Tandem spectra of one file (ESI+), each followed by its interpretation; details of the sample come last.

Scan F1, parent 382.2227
strong (>30%): 347.1858 [C20H27O5+ (loss of H2O + NH3)] 365.1964 [C20H29O6+ (loss of NH3)]
medium (5-30%): 301.1791 [C19H25O3+ (loss of CH7NO3)] 319.1906 [C19H27O4+ (loss of CH5NO2)] 291.1949 [C18H27O3+ (loss of C2H5NO3)] 273.1848 [C18H25O2+] 305.1382 [C17H21O5+ (loss of C3H11NO)] 147.1170 [C11H15+] 333.1701 [C19H25O5+ (loss of CH7NO)] 217.1227 [C14H17O2+] 333.1331 365.1584 195.1380 [C12H19O2+] 125.0598 [C7H9O2+] 139.0753 [C8H11O2+] 283.1683 245.1180 287.1279 [C17H19O4+ (loss of C3H13NO2)] 227.1071 347.1495 233.1174 [C14H17O3+] 329.1746 [C20H25O4+ (loss of 2 H2O + NH3)] 287.1639 [C18H23O3+ (loss of C2H9NO3)] 81.0701 [C6H9+] 161.1327 [C12H17+] 315.1590 [C19H23O4+ (loss of CH9NO2)] 319.1539 [C18H23O5+ (loss of C2H9NO)] 255.1747 [C18H23O+] 133.1010 [C10H13+] 259.1326 259.1691 [C17H23O2+]
weak (<5%): 193.1222 [C12H17O2+] 203.1068 [C13H15O2+] 119.0855 [C9H11+] 269.1532 [C18H21O2+] 291.1228
Call: Ion C20H32NO6+, likely [M+NH4]+ of C20H28O6; structure open. Confidence 0.99. It comes off at 8.0 min.

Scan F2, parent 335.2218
strong (>30%): 317.2114 [C20H29O3+ (loss of H2O)] 305.2110 [C19H29O3+ (loss of CH2O)] 335.2221 [C20H31O4+ (precursor)] 243.1383 299.2005 [C20H27O2+ (loss of 2 H2O)] 173.1328 [C13H17+] 171.1168 [C13H15+] 159.1170 [C12H15+] 95.0857 [C7H11+] 205.1227 [C13H17O2+] 219.1383 [C14H19O2+]
medium (5-30%): 119.0856 [C9H11+] 215.1073 217.1227 [C14H17O2+] 133.1013 [C10H13+] 145.1013 [C11H13+] 317.1748 229.1231 187.1122 [C13H15O+] 257.1541 [C17H21O2+ (loss of C3H10O2)] 197.1324 199.1481 [C15H19+] 185.1326 [C14H17+] 215.1429 [C15H19O+] 257.1176 81.0701 [C6H9+] 201.1277 [C14H17O+] 303.1259 167.0707 [C9H11O3+] 157.1015 [C12H13+] 109.1014 [C8H13+] 107.0856 [C8H11+] 275.1287 161.0962 [C11H13O+] 105.0701 [C8H9+] 173.0965 [C12H13O+]
Call: The ion is C20H31O4+. Confidence 1.00. It comes off at 8.1 min.

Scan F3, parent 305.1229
strong (>30%): 129.0183 [C5H5O4+] 143.0340 [C6H7O4+] 185.0810 [C9H13O4+]
medium (5-30%): 224.1166 288.1307 245.1151 287.1642 157.1012 [C12H13+] 185.0965 245.1520 171.1169 213.0915 242.1255 273.1131 259.1692 227.1073 139.0029 101.0235 [C4H5O3+] 185.1324 203.1071 199.1118 149.0602 [C9H9O2+] 273.1436 243.1581 119.0339 [C4H7O4+] 231.1378 213.1274 145.1014 [C11H13+] 119.0856 [C9H11+] 231.1018 159.1173 [C12H15+] 107.0856 [C8H11+] 147.0439 [C9H7O2+] 157.0137 [C6H5O5+] 143.0858 [C11H11+] 95.0855 [C7H11+]
Call: Ion C13H21O8+, likely [M+H]+ of C13H20O8; structure open. Likely class: Carboxylic acids and derivatives. Confidence 0.93. It comes off at 8.2 min.

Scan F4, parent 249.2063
strong (>30%): 115.1119 [C7H15O+] 173.1539 [C10H21O2+ (loss of C3H8O2)] 117.0912 [C6H13O2+]
medium (5-30%): 189.0914 189.1278 171.0807 161.0962 97.1014 [C7H13+] 217.0868 175.1121 231.1380 119.0858 [C9H11+] 171.1171 133.1014 [C10H13+] 145.1015 217.1221 143.0857 101.0963 [C6H13O+] 175.0755 203.1433 105.0699 [C8H9+] 161.1327 [C12H17+ (loss of CH12O4)] 147.1170 [C11H15+]
weak (<5%): 193.0861 147.0807 107.0856 [C8H11+] 99.0805 [C6H11O+] 203.1061 157.1011 199.0754 231.1017 133.0649 135.0803 189.0554 75.0444 249.2071 [C13H29O4+ (precursor)]
Call: Ion C13H29O4+, likely [M+H]+ of C13H28O4; structure open. Likely class: Organooxygen compounds. Confidence 0.99. It comes off at 8.1 min.

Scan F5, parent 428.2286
strong (>30%): 379.1765 [C20H27O7+ (loss of CH7NO)] 361.1653 [C20H25O6+ (loss of CH9NO2)] 115.0756 [C6H11O2+] 333.1702 [C19H25O5+ (loss of C2H9NO3)] 301.1433 [C18H21O4+] 379.1378 315.1590 [C19H23O4+] 319.1543 [C18H23O5+] 393.1934 319.1177 273.1487 347.1496 [C19H23O6+ (loss of C2H11NO2)] 287.1279 351.1442 [C18H23O7+ (loss of C3H11NO)] 329.1384 [C19H21O5+ (loss of C2H13NO3)] 231.1029 255.1389 283.1330 [C18H19O3+] 273.1131 343.1543 [C20H23O5+ (loss of CH11NO3)] 287.1644 [C18H23O3+] 291.1230 241.1226 333.1330 [C18H21O6+ (loss of C3H13NO2)] 351.1764 245.1178 227.1076 [C15H15O2+] 301.1072 305.1382 259.1339 411.1546 203.1073 [C13H15O2+] 411.2112
medium (5-30%): 213.1281 [C15H17O+] 119.0855 [C9H11+] 269.1175
Call: Ion C21H34NO8+, likely [M+NH4]+ of C21H30O8; structure open. Confidence 0.96. It comes off at 8.0 min.

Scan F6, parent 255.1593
strong (>30%): 195.1382 [C12H19O2+ (loss of C2H4O2)]
medium (5-30%): 109.1013 [C8H13+] 139.0755 [C8H11O2+] 149.1327 [C11H17+] 151.1484 [C11H19+] 255.1598 [C14H23O4+ (precursor)] 167.1433 [C11H19O+ (loss of C3H4O3)] 137.0963 [C9H13O+] 135.0806 [C9H11O+] 95.0856 [C7H11+]
weak (<5%): 125.0962 [C8H13O+] 107.0856 [C8H11+] 191.1432 [C13H19O+ (loss of CH2O2 + H2O)] 193.1590 111.0806 177.1277 153.0911 195.1012 123.1170 237.1483 135.1170 163.0758 83.0858 121.1012 93.0701 175.1484 151.1120 123.0806 181.0861 119.0855 223.1333 133.1011 205.1231 199.0966 81.0700 149.0960
Call: The ion is C14H23O4+. Confidence 0.99. It comes off at 8.4 min.

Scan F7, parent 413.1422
strong (>30%): 413.1420 [C17H26NaO10+ (precursor)] 353.1211 [C15H22NaO8+ (loss of C2H4O2)]
medium (5-30%): 253.0682 [C10H14NaO6+] 313.0890 [C12H18NaO8+] 101.0598 [C5H9O2+] 371.1315 [C15H24NaO9+ (loss of C2H2O)] 309.1302 [C14H22NaO6+] 271.0780
weak (<5%): 225.0734 [C9H14NaO5+] 141.0523 [C5H10NaO3+] 209.0788 [C9H14NaO4+] 311.1103 [C13H20NaO7+] 269.0633 297.0578 215.1079 321.1333 191.0689 315.0690 303.1223 261.1111 279.0468 257.1176 243.1011 243.1392 187.1125 275.1288 364.1462 157.1012 161.0960 95.0854 285.1485 105.0699 175.0752 203.1070 325.1270 133.1010
Call: Ion C17H26NaO10+, likely [M+Na]+ of C17H26O10; structure open. Likely class: Carboxylic acids and derivatives. Confidence 0.98. It comes off at 8.3 min.

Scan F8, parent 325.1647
strong (>30%): 233.1174 [C14H17O3+ (loss of C3H8O3)] 137.0598 [C8H9O2+] 205.1225 [C13H17O2+] 251.1278 [C14H19O4+ (loss of C3H6O2)] 167.0705 [C9H11O3+]
medium (5-30%): 275.1280 [C16H19O4+ (loss of CH6O2)] 177.0911 [C11H13O2+] 257.1176 [C16H17O3+ (loss of CH8O3)] 215.1070 [C14H15O2+] 187.1119 [C13H15O+] 127.0754 [C7H11O2+] 293.1386 [C16H21O5+ (loss of CH4O)] 229.1227 [C15H17O2+ (loss of C2H8O4)] 109.0649 [C7H9O+] 99.0805 [C6H11O+] 139.0755 [C8H11O2+] 247.1330 [C15H19O3+ (loss of C2H6O3)] 97.0650 [C6H9O+] 115.0755 [C6H11O2+] 81.0701 [C6H9+] 173.0964 [C12H13O+] 311.1490 [C16H23O6+ (loss of CH2)] 125.0598 [C7H9O2+] 99.0442 [C5H7O2+] 307.1536 [C17H23O5+ (loss of H2O)] 159.1171 [C12H15+] 191.1070 [C12H15O2+] 85.0649 [C5H9O+] 325.1639 [C17H25O6+ (precursor)] 145.1013 [C11H13+] 149.0600 [C9H9O2+] 159.0806 [C11H11O+] 265.1432 [C15H21O4+ (loss of C2H4O2)] 205.0868 [C12H13O3+] 219.1383 [C14H19O2+] 163.0756 [C10H11O2+]
Call: Ion C17H25O6+, likely [M+H]+ of C17H24O6; structure open. Confidence 0.87. It comes off at 8.1 min.

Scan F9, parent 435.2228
strong (>30%): 115.0755 [C6H11O2+]
medium (5-30%): 129.0184 [C5H5O4+] 157.0134 [C6H5O5+] 185.0812 [C9H13O4+] 139.0027
weak (<5%): 357.1924 [C18H29O7+ (loss of C2H6O3)] 183.0657 [C9H11O4+] 285.1332 [C14H21O6+] 211.0603 403.1754 297.1489 217.0347 417.2111 303.1436 101.0598 213.0752 257.1388 283.1325 345.1550 255.1385 105.0697 385.1633 339.1599 157.1015 343.1549 269.1544 173.0966 107.0856 123.0806 171.1173 255.1009 269.1181 147.0292 215.1075 211.1121 93.0699
Call: Ion C20H35O10+, likely [M+H]+ of C20H34O10; structure open. Likely class: Carboxylic acids and derivatives. Confidence 0.95. It comes off at 8.4 min.

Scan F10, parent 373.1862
strong (>30%): 129.0184 [C5H5O4+] 185.0812 [C9H13O4+] 157.0136 [C6H5O5+]
medium (5-30%): 355.1793 183.0656 [C9H11O4+] 139.0029 203.1081 95.0856 [C7H11+] 263.1276 [C15H19O4+] 231.1015 119.0857 [C9H11+] 161.0966 [C11H13O+] 203.0895 189.0910 [C12H13O2+] 107.0857 [C8H11+] 245.1179 [C15H17O3+] 133.1013 [C10H13+] 217.0863 291.1227 [C16H19O5+ (loss of C2H10O3)] 157.1018 [C12H13+] 81.0701 [C6H9+] 217.1231 121.1016 [C9H13+] 253.1228 [C17H17O2+] 135.0807 [C9H11O+] 147.1175 [C11H15+] 93.0700 [C7H9+] 163.0762 [C10H11O2+] 324.1522 105.0701 [C8H9+] 175.0759 [C11H11O2+] 313.1416 109.0649 [C7H9O+] 145.1012 [C11H13+] 79.0544 [C6H7+] 211.0600 [C10H11O5+]
Call: Tentative composition C18H29O8+. May be an in-source fragment. Confidence 0.81. It comes off at 8.1 min.

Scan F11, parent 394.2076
strong (>30%): 115.0754 [C6H11O2+]
medium (5-30%): 143.0340 [C6H7O4+] 171.0290 [C7H7O5+] 129.0183 [C5H5O4+] 185.0810 [C9H13O4+] 139.0027 157.0133 [C6H5O5+] 231.0501 217.1073 [C10H17O5+]
weak (<5%): 153.0183 101.0234 119.0340 299.1486 287.1123 227.0914 317.1604 111.0078
Call: Ion C17H32NO9+, likely [M+NH4]+ of C17H28O9; structure open. Likely class: Carboxylic acids and derivatives. Confidence 0.96. It comes off at 8.4 min.

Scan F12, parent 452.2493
strong (>30%): 115.0755 [C6H11O2+]
medium (5-30%): 157.0134 [C6H5O5+] 285.1332 357.1917 [C18H29O7+ (loss of C2H9NO3)] 129.0183 [C5H5O4+] 139.0027 211.0603 [C10H11O5+] 185.0810 [C9H13O4+] 113.0234 [C5H5O3+]
weak (<5%): 399.2024 [C20H31O8+ (loss of 2 H2O + NH3)] 241.1434 267.1225 229.0706 183.0655 213.0758 303.1438 257.1382 203.0913 283.1162 417.2165 447.3473
Call: Ion C20H38NO10+, likely [M+NH4]+ of C20H34O10; structure open. Likely class: Carboxylic acids and derivatives. Confidence 0.97. It comes off at 8.3 min.

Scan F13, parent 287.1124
strong (>30%): 143.0340 [C6H7O4+] 129.0184 [C5H5O4+] 139.0027 171.0290 [C7H7O5+] 157.0134 [C6H5O5+] 185.0811 [C9H13O4+] 119.0340 [C4H7O4+]
medium (5-30%): 101.0235 [C4H5O3+] 153.0184 [C7H5O4+] 111.0078 [C5H3O3+] 147.0443 [C9H7O2+] 135.0804 [C9H11O+]
weak (<5%): 195.1016 [C11H15O3+ (loss of C2H4O4)] 163.0760 [C10H11O2+] 125.0234 [C6H5O3+] 227.1083 107.0855 269.1543 93.0702 177.0909 145.1011 227.1455 223.1164 199.1114 163.1124 191.1075 209.1171 269.1182 121.0653 217.1068 95.0858 167.1070 223.0930 105.0700 149.0599 149.0965
Call: The ion is C13H19O7+. Likely class: Carboxylic acids and derivatives. Confidence 0.97. It comes off at 8.4 min.

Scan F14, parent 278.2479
strong (>30%): 233.1902 [C16H25O+ (loss of C2H7N)] 278.2484 [C18H32NO+ (precursor)]
weak (<5%): 163.1120 [C11H15O+] 218.0812 246.1120 135.0805 95.0857 81.0701 218.1159 190.0864 109.1013 158.0603 169.0865 130.0652 177.1276 162.1037
Call: The ion is C18H32NO+. Likely class: Benzene and substituted derivatives. Confidence 1.00. It comes off at 8.4 min.

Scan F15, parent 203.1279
strong (>30%): 83.0858 [C6H11+] 111.0806 [C7H11O+ (loss of C3H8O3)] 189.1124 [C9H17O4+ (loss of CH2)] 139.0755 [C8H11O2+ (loss of C2H8O2)] 157.0862 [C8H13O3+ (loss of C2H6O)]
medium (5-30%): 143.1068 [C8H15O2+ (loss of C2H4O2)] 111.0441 [C6H7O2+ (loss of C4H12O2)] 115.0756 [C6H11O2+ (loss of C4H8O2)] 161.0813 [C7H13O4+ (loss of C3H6)] 143.0706 [C7H11O3+ (loss of C3H8O)] 171.0804 125.0963 [C8H13O+ (loss of C2H6O3)] 129.0912 [C7H13O2+ (loss of C3H6O2)] 93.0700 [C7H9+] 129.0547 [C6H9O3+ (loss of C4H10O)]
weak (<5%): 143.0858 95.0856 [C7H11+] 121.0650 [C8H9O+ (loss of C2H10O3)] 171.1019 [C9H15O3+ (loss of CH4O)] 97.0650 [C6H9O+] 77.0058 97.1014 129.0183 161.0962 79.0546 175.1116 101.0600 83.0493 129.0703 119.0858 91.0214 159.1169 147.0808 133.1015 107.0857 185.0962
Call: Ion C10H19O4+, likely [M+H]+ of C10H18O4; structure open. Likely class: Fatty Acyls. Confidence 0.98. It comes off at 8.2 min.
Possible structures for C10H18O4 [M+H]+ (probability): 8-ethoxy-8-oxooctanoic acid, CCOC(=O)CCCCCCC(=O)O: 18%; Dimethyl suberate, COC(=O)CCCCCCC(=O)OC: 13%; Sebacic acid, O=C(O)CCCCCCCCC(=O)O: 9%; COC(=O)CCCCCCCC(=O)O: 8%; none of these: 52%

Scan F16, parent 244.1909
strong (>30%): 212.1648 [C12H22NO2+ (loss of CH4O)] 149.1327 [C11H17+ (loss of C2H9NO3)]
medium (5-30%): 166.1593 [C11H20N+ (loss of C2H6O3)] 83.0857 [C6H11+] 167.1433 [C11H19O+ (loss of C2H7NO2)] 107.0856 [C8H11+] 81.0701 [C6H9+] 95.0856 [C7H11+] 121.1013 [C9H13+] 93.0700 [C7H9+] 191.1797 109.1014 [C8H13+] 135.1168 [C10H15+] 213.1124 97.1014 [C7H13+] 97.0649 [C6H9O+] 111.0806 [C7H11O+] 159.1172 [C12H15+ (loss of CH11NO3)] 149.0965 [C10H13O+ (loss of C3H13NO2)] 227.1282 167.1070 [C10H15O2+ (loss of C3H11NO)] 184.1698 [C11H22NO+ (loss of C2H4O2)] 209.1904
weak (<5%): 151.1118 [C10H15O+ (loss of C3H11NO2)] 123.0807 [C8H11O+] 194.1541 [C12H20NO+ (loss of CH6O2)] 226.2168 195.1023 177.1270 125.0961 111.1171 99.0805 123.1170 139.1121 100.0762 114.0919
Call: Ion C13H26NO3+, likely [M+H]+ of C13H25NO3; structure open. Likely class: Fatty Acyls. Confidence 0.98. It comes off at 8.3 min.

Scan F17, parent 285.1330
strong (>30%): 157.0133 [C6H5O5+] 139.0027
medium (5-30%): 193.0862 [C11H13O3+ (loss of C3H8O3)] 165.0913 [C10H13O2+] 235.1328 113.0234 [C5H5O3+] 175.0756 [C11H11O2+] 151.0754 [C9H11O2+] 119.0855 [C9H11+] 253.1059 93.0700 [C7H9+] 105.0699 [C8H9+] 211.0953 147.0805 [C10H11O+] 133.1013 [C10H13+] 207.1014 [C12H15O3+ (loss of C2H6O3)] 111.0077 [C5H3O3+] 225.1125 [C12H17O4+ (loss of C2H4O2)] 107.0856 [C8H11+] 147.1171 [C11H15+] 179.1069 [C11H15O2+] 157.0432 121.1013 [C9H13+] 133.0648 [C9H9O+] 213.0753 [C10H13O5+ (loss of C4H8O)] 207.1369 221.0811 [C12H13O4+ (loss of C2H8O2)] 179.0708 [C10H11O3+] 95.0857 [C7H11+] 161.0599 123.0805 [C8H11O+] 225.1285 161.0966 [C11H13O+] 175.1116 [C12H15O+] 149.0966 [C10H13O+] 81.0700 [C6H9+]
Call: The ion is C14H21O6+. Confidence 0.99. It comes off at 7.9 min.

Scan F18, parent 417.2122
strong (>30%): 115.0754 [C6H11O2+] 157.0134 [C6H5O5+] 129.0183 [C5H5O4+]
medium (5-30%): 185.0810 [C9H13O4+] 183.0654 [C9H11O4+] 139.0027 211.0603 [C10H11O5+] 357.1919 [C18H29O7+ (loss of C2H4O2)] 257.1383 [C13H21O5+] 213.0758 [C10H13O5+]
weak (<5%): 217.0346 285.1316 267.1213 175.0238 339.1837 111.0078 147.0290 201.0758 229.0698 283.1168 271.0808 91.0756 399.2039 85.0649 109.1016 141.0543 109.0645
Call: The ion is C20H33O9+. Likely class: Carboxylic acids and derivatives. Confidence 0.96. It comes off at 8.0 min.

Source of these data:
Species named by the depositors: Coral reef
Run details: setting: coral reef, Mo'orea (mesocosm incubation); material: seawater exudate (dissolved organic matter)
Study: IIN - Coral Reef Metabolites Moorea
MassIVE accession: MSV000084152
